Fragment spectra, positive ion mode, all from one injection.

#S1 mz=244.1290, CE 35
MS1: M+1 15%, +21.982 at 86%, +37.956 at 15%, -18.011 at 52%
70.0649 191 (C4H8N+), 73.0040 114, 86.0597 557 (C4H8NO+), 88.0754 999 (C4H10NO+), 145.0968 397 (C6H13N2O2+ loss of C4H5NO2)
Call: The ion is C10H18N3O4+. Estimated probability 0.98. Eluted at 4.6 min.
Candidates for C10H17N3O4 [M+H]+, with the chance of each: CC(=O)NCC(=O)NCC(=O)N1CCOCC1 (in silico) (0.14); none of these (0.86)

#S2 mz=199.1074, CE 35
55.0541 99 (C4H7+), 61.9461 48, 70.0647 100 (C4H8N+), 72.0441 157 (C3H6NO+), 74.0961 999 (C4H12N+), 83.0855 53 (C6H11+), 84.0441 412 (C4H6NO+), 88.0754 286 (C4H10NO+), 100.0753 221 (C5H10NO+ loss of C4H5NO2), 199.1070 96 (precursor)
Call: The ion is C9H15N2O3+. Estimated probability 1.00. Eluted at 4.9 min.
Candidates for C9H14N2O3 [M+H]+, with the chance of each: 5-(morpholine-4-carbonyl)pyrrolidin-2-one, O=C1CCC(C(=O)N2CCOCC2)N1 (0.46); 5-(oxazinane-2-carbonyl)pyrrolidin-2-one, O=C1CCC(C(=O)N2CCCCO2)N1 (0.06); none of these (0.48)

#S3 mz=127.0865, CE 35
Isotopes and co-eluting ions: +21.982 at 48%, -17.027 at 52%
51.0564 106, 68.0493 247 (C4H6N+ loss of C2H5NO), 68.9141 103, 70.0649 999 (C4H8N+ loss of C2H3NO), 70.0671 177, 85.0757 601 (C4H9N2+ loss of C2H2O), 85.0785 146, 127.0864 157 (precursor)
Call: The ion is C6H11N2O+. Estimated probability 1.00. Eluted at 5.3 min.

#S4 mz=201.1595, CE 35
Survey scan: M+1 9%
52.8951 135, 61.9804 143, 64.9656 141, 67.0542 160 (C5H7+), 69.0696 312 (C5H9+), 70.0650 180 (C4H8N+), 76.0985 144, 95.0854 246 (C7H11+), 128.1429 160 (C8H18N+ loss of C2H3NO2), 165.1384 310 (C10H17N2+ loss of 2 H2O), 183.1488 401 (C10H19N2O+ loss of H2O), 190.0247 163, 201.1593 999 (precursor)
Call: Best ion formula, uncertain: C10H21N2O2+. Estimated probability 0.80. Eluted at 4.4 min.

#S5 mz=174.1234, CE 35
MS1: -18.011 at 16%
57.0445 310 (C2H5N2+), 71.0601 739 (C3H7N2+), 86.0598 141 (C4H8NO+ loss of C3H8N2O), 87.0438 712 (C4H7O2+ loss of C3H9N3), 90.9866 99, 104.0702 175 (C4H10NO2+ loss of C3H6N2), 174.1234 999 (precursor)
Call: C7H16N3O2+; most likely C7H15N3O2 as [M+H]+. No structure assigned. Class: Carboxylic acids and derivatives. Estimated probability 0.97. Eluted at 4.9 min.
Candidates for C7H15N3O2 [M+H]+, with the chance of each: CN=C(NC)NCCCC(=O)O (in silico) (0.21); none of these (0.79)

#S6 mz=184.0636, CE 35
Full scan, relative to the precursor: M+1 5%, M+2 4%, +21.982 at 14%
58.0649 20, 60.0805 149 (C3H10N+), 86.0961 42 (C5H12N+ loss of H2O4S), 104.1066 999 (C5H14NO+ loss of SO3), 184.0634 291 (precursor)
Call: The ion is C5H14NO4S+. Class: Organic sulfuric acids and derivatives. Estimated probability 1.00. Eluted at 5.0 min.

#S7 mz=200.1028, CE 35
57.0696 68 (C4H9+), 70.0648 999 (C4H8N+), 71.0853 21, 115.0862 48 (C5H11N2O+ loss of C3H3NO2), 127.0862 30, 155.0811 30
Call: C8H14N3O3+; most likely C8H13N3O3 as [M+H]+. No structure assigned. Class: Carboxylic acids and derivatives. Estimated probability 0.97. Eluted at 4.4 min.
Candidates for C8H13N3O3 [M+H]+, with the chance of each: 1-(2-formamidoacetyl)pyrrolidine-2-carboxamide, NC(=O)C1CCCN1C(=O)CNC=O (0.42); none of these (0.58)

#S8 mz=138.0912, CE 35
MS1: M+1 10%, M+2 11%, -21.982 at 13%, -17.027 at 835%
53.0385 25, 55.9342 52, 56.0129 32, 77.0383 46 (C6H5+ loss of C2H7NO), 91.0539 198 (C7H7+ loss of CH5NO), 93.0696 187 (C7H9+ loss of CH3NO), 95.0488 303 (C6H7O+ loss of C2H5N), 103.0539 307 (C8H7+ loss of H2O + NH3), 105.0444 24, 121.0645 999 (C8H9O+ loss of NH3)
Call: The ion is C8H12NO+. Class: Benzene and substituted derivatives. Estimated probability 1.00. Eluted at 5.4 min.

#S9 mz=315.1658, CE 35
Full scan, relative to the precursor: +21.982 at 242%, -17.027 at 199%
72.0805 999 (C4H10N+), 88.0752 215 (C4H10NO+), 104.9045 191, 114.0545 197 (C5H8NO2+), 114.9752 204, 139.8943 175, 142.0498 267 (C6H8NO3+), 207.0824 184, 270.1440 237 (C12H20N3O4+ loss of CH3NO)
Call: The ion is C13H23N4O5+. Estimated probability 0.99. Eluted at 5.4 min.

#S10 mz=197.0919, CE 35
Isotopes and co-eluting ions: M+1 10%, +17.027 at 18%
70.0649 312 (C4H8N+), 98.0597 999 (C5H8NO+ loss of C4H5NO2), 126.0543 238 (C6H8NO2+ loss of C3H5NO), 155.0850 91, 189.8583 88
Call: The ion is C9H13N2O3+. Estimated probability 0.99. Eluted at 4.5 min.
Candidates for C9H14N2O4 [M+H-H2O]+, with the chance of each: 2-[[2-(2-oxopyrrolidin-1-yl)acetyl]amino]propanoic acid, CC(NC(=O)CN1CCCC1=O)C(=O)O (0.23); none of these (0.77)

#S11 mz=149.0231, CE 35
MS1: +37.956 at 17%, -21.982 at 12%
65.0383 987 (C5H5+ loss of C3O3), 92.0788 279, 108.0441 329, 121.0282 595 (C7H5O2+ loss of CO), 126.0546 711, 149.0229 999 (precursor)
Call: The ion is C8H5O3+. Estimated probability 0.99. Eluted at 4.7 min.

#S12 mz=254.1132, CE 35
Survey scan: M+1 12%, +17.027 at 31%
70.0648 999 (C4H8N+), 86.0234 22, 87.0436 22, 155.0812 57 (C7H11N2O2+ loss of C4H5NO2), 183.0759 170 (C8H11N2O3+ loss of C3H5NO)
Call: The ion is C11H16N3O4+. Class: Carboxylic acids and derivatives. Estimated probability 0.99. Eluted at 4.8 min.

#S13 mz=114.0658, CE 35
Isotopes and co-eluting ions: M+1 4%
72.0440 34 (C3H6NO+ loss of CH2N2), 75.0851 5, 86.0709 55 (C3H8N3+ loss of CO), 104.0815 10, 114.0658 999 (precursor)
Call: The ion is C4H8N3O+. Possibly formed in the source. Estimated probability 0.95. Eluted at 5.2 min.

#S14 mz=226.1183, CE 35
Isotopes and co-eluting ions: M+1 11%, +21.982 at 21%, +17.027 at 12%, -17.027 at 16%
70.0648 999 (C4H8N+), 83.0768 92, 84.0440 303 (C4H6NO+), 89.1263 80, 95.9007 95, 144.1365 98, 165.1913 97, 181.0967 338 (C9H13N2O2+ loss of CH3NO), 193.2090 87, 209.0914 411 (C10H13N2O3+ loss of NH3)
Call: C10H16N3O3+; most likely C10H15N3O3 as [M+H]+. No structure assigned. Estimated probability 0.85. Eluted at 4.7 min.
Candidates for C10H15N3O3 [M+H]+, with the chance of each: NC(=O)CCC1NC(=O)C2CCCN2C1=O (in silico) (0.20); NC(=O)C1CCC(=O)N2CCCC2C(=O)N1 (0.04); NC(=O)C1CCCN1C(=O)C1CCC(=O)N1 (0.03); none of these (0.73)

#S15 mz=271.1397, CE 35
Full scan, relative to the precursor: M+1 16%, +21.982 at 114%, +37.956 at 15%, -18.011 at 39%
70.0648 999 (C4H8N+), 72.0441 44 (C3H6NO+), 100.0391 45 (C4H6NO2+), 115.0862 411 (C5H11N2O+), 115.8430 47, 125.9222 36, 127.0862 61 (C6H11N2O+), 139.0499 106 (C6H7N2O2+), 155.0812 99 (C7H11N2O2+), 168.8222 40, 172.1077 82 (C7H14N3O2+ loss of C4H5NO2), 176.8034 36, 198.8229 40, 253.1289 138 (C11H17N4O3+ loss of H2O)
Call: C11H19N4O4+; most likely C11H18N4O4 as [M+H]+. No structure assigned. Estimated probability 0.99. Eluted at 5.2 min.
Candidates for C11H18N4O4 [M+H]+, with the chance of each: CC(=O)NCC(=O)NCC(=O)N1CCCC1C(N)=O (in silico) (0.19); none of these (0.81)

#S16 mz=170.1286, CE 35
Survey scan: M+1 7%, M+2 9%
50.0101 45, 55.8919 43, 70.0649 807 (C4H8N+), 92.0490 54 (C6H6N+ loss of C2H10N2O), 93.0571 103 (C6H7N+•), 111.0113 60, 111.0801 108 (C7H11O+ loss of CH5N3), 124.0865 65 (C6H10N3+ loss of C2H6O), 152.0815 146, 152.1180 145 (C8H14N3+ loss of H2O), 153.1020 73 (C8H13N2O+ loss of NH3), 170.1284 999 (precursor)
Call: The ion is C8H16N3O+. Estimated probability 0.98. Eluted at 4.7 min.

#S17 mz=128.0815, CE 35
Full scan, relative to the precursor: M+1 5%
56.0492 25, 69.0332 138 (C4H5O+ loss of CH5N3), 83.0601 41 (C4H7N2+ loss of CH3NO), 86.0597 999 (C4H8NO+ loss of CH2N2), 111.0549 129 (C5H7N2O+ loss of NH3), 128.0815 505 (precursor)
Call: The ion is C5H10N3O+. Estimated probability 1.00. Eluted at 4.9 min.
Candidates, with the chance of each: 4-guanidinobutanoic acid, NC(N)=NCCCC(=O)O as [M+H-H2O]+ (0.07); NC1=NCCCC(=O)N1 as [M+H]+ (in silico) (0.04); none of these (0.89)

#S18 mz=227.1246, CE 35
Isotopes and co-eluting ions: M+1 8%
114.0658 999 (C4H8N3O+)
Call: The ion is C8H15N6O2+. Estimated probability 0.99. Eluted at 5.2 min.

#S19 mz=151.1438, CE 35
58.0649 130 (C3H8N+ loss of C3H11NO2), 59.0727 189, 76.0754 999 (C3H10NO+ loss of C3H9NO), 89.0592 28, 107.0487 42, 134.0595 21
Call: The ion is C6H19N2O2+. Class: Organonitrogen compounds. Estimated probability 1.00. Eluted at 5.3 min.

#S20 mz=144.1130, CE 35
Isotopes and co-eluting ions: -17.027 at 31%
51.9576 68, 60.0554 220, 68.0784 62, 75.9106 71, 84.0805 413 (C5H10N+ loss of CH4N2O), 85.0645 999 (C5H9O+ loss of CH5N3), 98.0959 104, 126.1022 85 (C6H12N3+ loss of H2O), 138.8933 72, 144.1127 107 (precursor)
Call: C6H14N3O+; most likely C6H13N3O as [M+H]+. No structure assigned. Estimated probability 0.97. Eluted at 4.6 min.
Candidates for C6H13N3O [M+H]+, with the chance of each: 2-(4-oxopentyl)guanidine, CC(=O)CCCN=C(N)N (0.28); none of these (0.72)

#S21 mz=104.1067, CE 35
58.0649 240 (C3H8N+ loss of C2H6O), 60.0806 414 (C3H10N+ loss of C2H4O), 62.9287 108, 74.9613 85, 104.1067 999 (precursor)
Call: The ion is C5H14NO+. Class: Organonitrogen compounds. Possibly formed in the source. Estimated probability 1.00. Eluted at 5.0 min.

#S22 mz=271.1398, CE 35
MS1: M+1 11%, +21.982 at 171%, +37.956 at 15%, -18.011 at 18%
70.0649 271 (C4H8N+), 72.0806 40, 98.0597 999 (C5H8NO+), 102.9706 24, 126.0546 532 (C6H8NO2+), 135.1486 27, 151.0653 22, 152.1048 23, 169.0968 317 (C8H13N2O2+), 183.0757 35, 185.7950 27, 197.0916 316 (C9H13N2O3+ loss of C2H6N2O), 254.1131 44 (C11H16N3O4+ loss of NH3)
Call: C11H19N4O4+; most likely C11H18N4O4 as [M+H]+. No structure assigned. Class: Carboxylic acids and derivatives. Estimated probability 0.99. Eluted at 4.5 min.
Candidates for C11H18N4O4 [M+H]+, with the chance of each: CC(NC(=O)C1CCCN1C=O)C(=O)NCC(N)=O (in silico) (0.15); none of these (0.85)

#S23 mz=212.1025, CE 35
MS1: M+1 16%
70.0649 999 (C4H8N+), 98.0597 597 (C5H8NO+), 135.0805 106, 138.8291 95, 153.0865 128, 177.8111 102, 197.1320 210, 212.1028 142 (precursor)
Call: The ion is C9H14N3O3+. Estimated probability 1.00. Eluted at 4.9 min.

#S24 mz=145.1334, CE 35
62.9288 521, 85.0758 162 (C4H9N2+ loss of C3H8O), 86.0598 999 (C4H8NO+ loss of C3H9N), 88.1118 81 (C5H14N+ loss of C2H3NO), 103.0863 89 (C4H11N2O+ loss of C3H6), 103.9553 77, 121.9659 429
Call: C7H17N2O+; most likely C7H16N2O as [M+H]+. No structure assigned. Estimated probability 0.94. Eluted at 4.9 min.

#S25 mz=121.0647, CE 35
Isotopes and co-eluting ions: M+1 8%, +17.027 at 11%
51.0227 57 (C4H3+ loss of C4H6O), 53.0384 35, 65.0383 38, 77.0383 144 (C6H5+ loss of C2H4O), 91.0539 386 (C7H7+ loss of CH2O), 93.0695 239 (C7H9+ loss of CO), 94.0411 21, 95.0488 999 (C6H7O+ loss of C2H2), 103.0539 475 (C8H7+ loss of H2O), 105.0444 120, 121.0644 598 (precursor)
Call: The ion is C8H9O+. Estimated probability 1.00. Eluted at 5.4 min.

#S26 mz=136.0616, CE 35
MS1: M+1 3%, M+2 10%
82.1163 16, 83.9146 16, 92.0241 45 (C4H2N3+ loss of CH4N2), 94.0398 36 (C4H4N3+ loss of CH2N2), 119.0349 229 (C5H3N4+ loss of NH3), 136.0614 999 (precursor)
Call: The ion is C5H6N5+. Estimated probability 1.00. Eluted at 4.8 min.

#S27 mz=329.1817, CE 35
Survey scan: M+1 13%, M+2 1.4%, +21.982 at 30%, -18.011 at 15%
60.0441 999 (C2H6NO+), 84.0441 232 (C4H6NO+), 86.0961 548 (C5H12N+), 87.0550 85 (C3H7N2O+), 88.0390 25, 98.9839 310, 105.0655 724 (C3H9N2O2+), 129.0656 43 (C5H9N2O2+), 141.0656 26, 197.1281 425 (C10H17N2O2+), 200.1393 26, 225.1229 102 (C11H17N2O3+), 311.1712 78 (C14H23N4O4+ loss of H2O), 312.1550 105 (C14H22N3O5+ loss of NH3)
Call: C14H25N4O5+; most likely C14H24N4O5 as [M+H]+. No structure assigned. Estimated probability 0.96. Eluted at 4.9 min.
Candidates for C14H24N4O5 [M+H]+, with the chance of each: CC(C)CC(NC(=O)C1CCC(=O)N1)C(=O)NC(CO)C(N)=O (in silico) (0.15); none of these (0.85)

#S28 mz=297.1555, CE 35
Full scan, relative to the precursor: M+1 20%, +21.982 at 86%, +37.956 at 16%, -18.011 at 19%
70.0649 999 (C4H8N+), 89.9824 104 (CNO4+), 98.0597 347 (C5H8NO+), 115.0863 478 (C5H11N2O+), 125.8703 84, 125.9674 102, 126.0549 212 (C6H8NO2+), 150.9535 122, 164.1781 99, 165.0658 118 (C8H9N2O2+), 167.0809 175 (C8H11N2O2+), 252.0977 114 (C11H14N3O4+ loss of C2H7N), 262.0015 115, 279.1441 145 (C13H19N4O3+ loss of H2O)
Call: C13H21N4O4+; most likely C13H20N4O4 as [M+H]+. No structure assigned. Estimated probability 0.95. Eluted at 5.0 min.
Candidates for C13H20N4O4 [M+H]+, with the chance of each: NC(=O)C1CCCN1C(=O)CNC(=O)C1CCCN1C=O (in silico) (0.13); CC(NC(=O)C1CCC(=O)N1)C(=O)N1CCCC1C(N)=O (0.04); none of these (0.83)

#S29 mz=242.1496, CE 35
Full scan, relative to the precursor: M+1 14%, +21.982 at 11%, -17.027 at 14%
55.0541 146 (C4H7+), 72.0805 278 (C4H10N+), 87.0550 216 (C3H7N2O+), 100.1117 774 (C6H14N+), 169.1644 130, 238.2509 143, 242.1495 999 (precursor)
Call: C11H20N3O3+; most likely C11H19N3O3 as [M+H]+. No structure assigned. Class: Carboxylic acids and derivatives. Estimated probability 0.72. Eluted at 4.6 min.

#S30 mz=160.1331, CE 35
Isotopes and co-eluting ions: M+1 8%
55.0540 696 (C4H7+), 58.0648 28, 59.0489 185 (C3H7O+), 60.0805 518 (C3H10N+), 83.0489 87 (C5H7O+ loss of C3H11NO), 92.0525 21, 93.0365 19, 101.0593 625 (C5H9O2+ loss of C3H9N), 160.1328 999 (precursor)
Call: The ion is C8H18NO2+. Possibly formed in the source. Estimated probability 1.00. Eluted at 5.3 min.

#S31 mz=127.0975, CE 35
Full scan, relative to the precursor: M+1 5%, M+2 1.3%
68.0492 405 (C4H6N+ loss of CH5N3), 85.0757 999 (C4H9N2+ loss of CH2N2), 110.0709 384 (C5H8N3+ loss of NH3), 127.0974 373 (precursor)
Call: C5H11N4+; most likely C5H10N4 as [M+H]+. No structure assigned. Class: Organonitrogen compounds. Estimated probability 0.87. Eluted at 4.7 min.
Candidates for C5H10N4 [M+H]+, with the chance of each: 2-(3-cyanopropyl)guanidine, N#CCCCN=C(N)N (0.49); 5,6-dihydro-1H-pyridazine-2-carboximidamide, N=C(N)N1C=CCCN1 (0.04); none of these (0.47)

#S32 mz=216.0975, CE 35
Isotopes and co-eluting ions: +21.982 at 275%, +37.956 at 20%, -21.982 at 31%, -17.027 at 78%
55.0146 68, 55.0176 223 (C3H3O+), 56.0493 147 (C3H6N+), 70.0651 148 (C4H8N+), 75.0551 160 (C2H7N2O+), 81.0333 88 (C5H5O+), 82.0647 97 (C5H8N+), 86.0600 91 (C4H8NO+), 88.0728 67, 98.0597 824 (C5H8NO+), 110.0597 250 (C6H8NO+), 127.0862 999 (C6H11N2O+ loss of C2H3NO3), 154.1016 81, 171.0760 397 (C7H11N2O3+ loss of CH3NO)
Call: C8H14N3O4+; most likely C8H13N3O4 as [M+H]+. No structure assigned. Estimated probability 0.85. Eluted at 4.7 min.

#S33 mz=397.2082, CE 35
68.9878 338, 70.0649 392 (C4H8N+), 98.0597 622 (C5H8NO+), 116.0704 755 (C5H10NO2+), 126.0546 362 (C6H8NO2+), 173.0916 817 (C7H13N2O3+), 197.1285 999 (C10H17N2O2+), 225.1229 342 (C11H17N2O3+)
Call: C18H29N4O6+; most likely C18H28N4O6 as [M+H]+. No structure assigned. Estimated probability 0.95. Eluted at 4.6 min.
Candidates for C18H28N4O6 [M+H]+, with the chance of each: CC(C)C(NC(=O)C1CCCN1C=O)C(=O)NCC(=O)N1CCCC1C(=O)O (in silico) (0.20); none of these (0.80)

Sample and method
Instrument: Obitrap ID-X Tribrid
Sample metadata: method: HILIC, positive ESI, metabolomics; run type: pooled QC; material: Bone
Project: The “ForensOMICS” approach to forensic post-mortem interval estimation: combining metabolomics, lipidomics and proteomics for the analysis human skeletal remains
